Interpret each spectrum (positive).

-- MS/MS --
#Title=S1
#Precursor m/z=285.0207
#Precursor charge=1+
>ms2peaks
92.0492 ... 0.129 (C6H6N+ (loss of C4H4ClN3O2S)); 108.0446 ... 0.103 (C6H6NO+ (loss of C4H4ClN3OS));
130.0161 ... 0.036; 156.0113 ... 1.000 (C6H6NO2S+ (loss of C4H4ClN3));
157.0130 ... 0.058; 158.0077 ... 0.032;
283.1514 ... 0.042; 285.0202 ... 0.479 (C10H10ClN4O2S+ (precursor))
-> [M+H]+ of C10H9ClN4O2S: Sulfachloropyridazine, Nc1ccc(S(=O)(=O)Nc2ccc(Cl)nn2)cc1. Class: Benzene and substituted derivatives. Confidence 0.91. RT 2.6 min.
Possible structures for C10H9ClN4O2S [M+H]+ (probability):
  Sulfachloropyridazine, Nc1ccc(S(=O)(=O)Nc2ccc(Cl)nn2)cc1: 91%
  Sulfaclozine, Nc1ccc(S(=O)(=O)Nc2cncc(Cl)n2)cc1: 4%
  none of these: 5%

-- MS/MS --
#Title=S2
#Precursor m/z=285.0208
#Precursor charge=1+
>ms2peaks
92.0492 ... 0.133 (C6H6N+ (loss of C4H4ClN3O2S)); 108.0444 ... 0.178 (C6H6NO+ (loss of C4H4ClN3OS));
130.0150 ... 0.035; 156.0113 ... 1.000 (C6H6NO2S+ (loss of C4H4ClN3));
157.0135 ... 0.083; 158.0089 ... 0.021;
283.1545 ... 0.056; 285.0210 ... 0.536 (C10H10ClN4O2S+ (precursor))
-> [M+H]+ of C10H9ClN4O2S: Sulfachloropyridazine, Nc1ccc(S(=O)(=O)Nc2ccc(Cl)nn2)cc1. Class: Benzene and substituted derivatives. Confidence 0.91. RT 2.6 min.
Possible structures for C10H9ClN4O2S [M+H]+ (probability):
  Sulfachloropyridazine, Nc1ccc(S(=O)(=O)Nc2ccc(Cl)nn2)cc1: 91%
  Sulfaclozine, Nc1ccc(S(=O)(=O)Nc2cncc(Cl)n2)cc1: 4%
  none of these: 5%

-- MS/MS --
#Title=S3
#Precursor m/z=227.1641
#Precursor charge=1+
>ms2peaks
93.0700 ... 0.114 (C7H9+ (loss of C6H14O3)); 105.0337 ... 0.167 (C7H5O+ (loss of C6H18O2));
119.0871 ... 0.136; 123.0805 ... 0.596 (C8H11O+ (loss of C5H12O2));
127.0746 ... 0.223 (C7H11O2+ (loss of C6H12O)); 133.0853 ... 0.134;
149.0594 ... 0.183; 151.1093 ... 0.353;
181.0875 ... 0.136; 191.1428 ... 0.123 (C13H19O+ (loss of 2 H2O));
209.1167 ... 0.203; 209.1540 ... 1.000 (C13H21O2+ (loss of H2O));
210.1530 ... 0.259; 227.1653 ... 0.292 (C13H23O3+ (precursor))
-> The ion is C13H23O3+. Confidence 0.98. RT 2.7 min.
Possible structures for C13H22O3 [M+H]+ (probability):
  CC(=O)CCC1C2(CO)CCC(O2)C1(C)C: 6%
  2,10-dimethylundecane-3,6,9-trione, CC(C)C(=O)CCC(=O)CCC(=O)C(C)C: 5%
  none of these: 89%

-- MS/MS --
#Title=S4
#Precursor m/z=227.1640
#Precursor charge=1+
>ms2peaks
109.1013 ... 0.549 (C8H13+ (loss of C5H10O3)); 123.0809 ... 0.260 (C8H11O+ (loss of C5H12O2));
125.0957 ... 0.107 (C8H13O+ (loss of C5H10O2)); 127.1113 ... 1.000 (C8H15O+ (loss of C5H8O2));
133.1012 ... 0.144 (C10H13+ (loss of C3H10O3)); 149.1316 ... 0.112 (C11H17+ (loss of C2H6O3));
151.1105 ... 0.205; 167.1431 ... 0.104 (C11H19O+ (loss of C2H4O2));
169.1222 ... 0.175 (C10H17O2+ (loss of C3H6O)); 173.1318 ... 0.132 (C13H17+ (loss of 3 H2O));
191.1437 ... 0.317 (C13H19O+ (loss of 2 H2O)); 209.1530 ... 0.936 (C13H21O2+ (loss of H2O));
210.1567 ... 0.113; 227.1627 ... 0.436 (C13H23O3+ (precursor))
-> The ion is C13H23O3+. Confidence 1.00. RT 2.8 min.

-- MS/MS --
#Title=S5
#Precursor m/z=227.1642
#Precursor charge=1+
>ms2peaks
99.0437 ... 0.124 (C5H7O2+ (loss of C8H16O)); 109.1008 ... 0.237 (C8H13+ (loss of C5H10O3));
123.0803 ... 0.262 (C8H11O+ (loss of C5H12O2)); 125.0953 ... 0.133 (C8H13O+ (loss of C5H10O2));
127.1117 ... 0.551 (C8H15O+ (loss of C5H8O2)); 133.1008 ... 0.100 (C10H13+ (loss of C3H10O3));
149.1317 ... 0.108 (C11H17+ (loss of C2H6O3)); 151.1125 ... 0.251 (C10H15O+ (loss of C3H8O2));
169.1213 ... 0.097 (C10H17O2+ (loss of C3H6O)); 173.1333 ... 0.082 (C13H17+ (loss of 3 H2O));
191.1427 ... 0.230 (C13H19O+ (loss of 2 H2O)); 209.1536 ... 1.000 (C13H21O2+ (loss of H2O));
210.1587 ... 0.149; 227.1646 ... 0.531 (C13H23O3+ (precursor))
-> The ion is C13H23O3+. Confidence 1.00. RT 2.8 min.

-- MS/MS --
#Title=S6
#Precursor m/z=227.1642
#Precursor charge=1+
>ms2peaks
99.0451 ... 0.095; 109.1008 ... 0.126 (C8H13+ (loss of C5H10O3));
123.0807 ... 0.135 (C8H11O+ (loss of C5H12O2)); 125.0961 ... 0.197 (C8H13O+ (loss of C5H10O2));
127.1109 ... 0.227 (C8H15O+ (loss of C5H8O2)); 133.1021 ... 0.092;
151.1113 ... 0.178 (C10H15O+ (loss of C3H8O2)); 153.0932 ... 0.067;
169.1246 ... 0.101; 173.1320 ... 0.072 (C13H17+ (loss of 3 H2O));
191.1428 ... 0.186 (C13H19O+ (loss of 2 H2O)); 209.1535 ... 1.000 (C13H21O2+ (loss of H2O));
210.1562 ... 0.058; 227.1651 ... 0.406 (C13H23O3+ (precursor))
-> C13H23O3+; most likely C13H22O3 as [M+H]+. No structure assigned. Confidence 0.88. RT 2.8 min.
Possible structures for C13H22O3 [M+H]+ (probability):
  6,6-dimethyl-2,5,10-undecanetrione, CC(=O)CCCC(C)(C)C(=O)CCC(C)=O: 19%
  none of these: 81%

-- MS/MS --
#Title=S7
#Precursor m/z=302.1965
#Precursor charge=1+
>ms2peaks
86.0244 ... 0.099 (C3H4NO2+); 132.0292 ... 1.000 (C4H6NO4+ (loss of C11H22O));
142.0868 ... 0.086 (C7H12NO2+ (loss of C8H16O3)); 160.0970 ... 0.040 (C7H14NO3+ (loss of C8H14O2));
183.0997 ... 0.043; 188.0913 ... 0.668 (C8H14NO4+ (loss of C7H14O));
189.0976 ... 0.056; 219.1333 ... 0.032;
245.0662 ... 0.041; 256.1909 ... 0.202 (C14H26NO3+ (loss of CH2O2));
257.1926 ... 0.054; 265.1309 ... 0.033;
267.1709 ... 0.033; 302.1963 ... 0.399 (C15H28NO5+ (precursor))
-> C15H28NO5+; most likely C15H27NO5 as [M+H]+. No structure assigned. Class: Carboxylic acids and derivatives. Confidence 0.95. RT 2.9 min.

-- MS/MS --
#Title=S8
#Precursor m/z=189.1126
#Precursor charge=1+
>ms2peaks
83.0482 ... 0.016; 83.0856 ... 0.142 (C6H11+ (loss of C3H6O4));
97.0670 ... 0.017; 97.1011 ... 0.212 (C7H13+ (loss of C2H4O4));
107.0850 ... 0.068 (C8H11+ (loss of CH6O4)); 125.0960 ... 0.400 (C8H13O+ (loss of CH2O2 + H2O));
126.0982 ... 0.022; 133.0575 ... 0.024;
135.0791 ... 0.033; 143.1040 ... 0.019;
153.0921 ... 0.057; 171.1023 ... 0.211 (C9H15O3+ (loss of H2O));
172.1043 ... 0.026; 189.1127 ... 1.000 (C9H17O4+ (precursor))
-> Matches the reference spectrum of Azelaic acid. Formula C9H16O4, ion [M+H]+, structure O=C(O)CCCCCCCC(=O)O. Class: Lipids and lipid-like molecules / Fatty Acyls. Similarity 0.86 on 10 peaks. RT 2.9 min.

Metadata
Sample origin: Homo sapiens
Instrument: maXis
Preparation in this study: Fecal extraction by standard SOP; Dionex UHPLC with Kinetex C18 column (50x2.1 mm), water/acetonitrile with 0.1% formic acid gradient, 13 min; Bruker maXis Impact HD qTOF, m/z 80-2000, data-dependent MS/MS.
Sample metadata: material: feces
Data set: Danone fermentation study
Tags: fecal, fermentation, fermented foods
Accession: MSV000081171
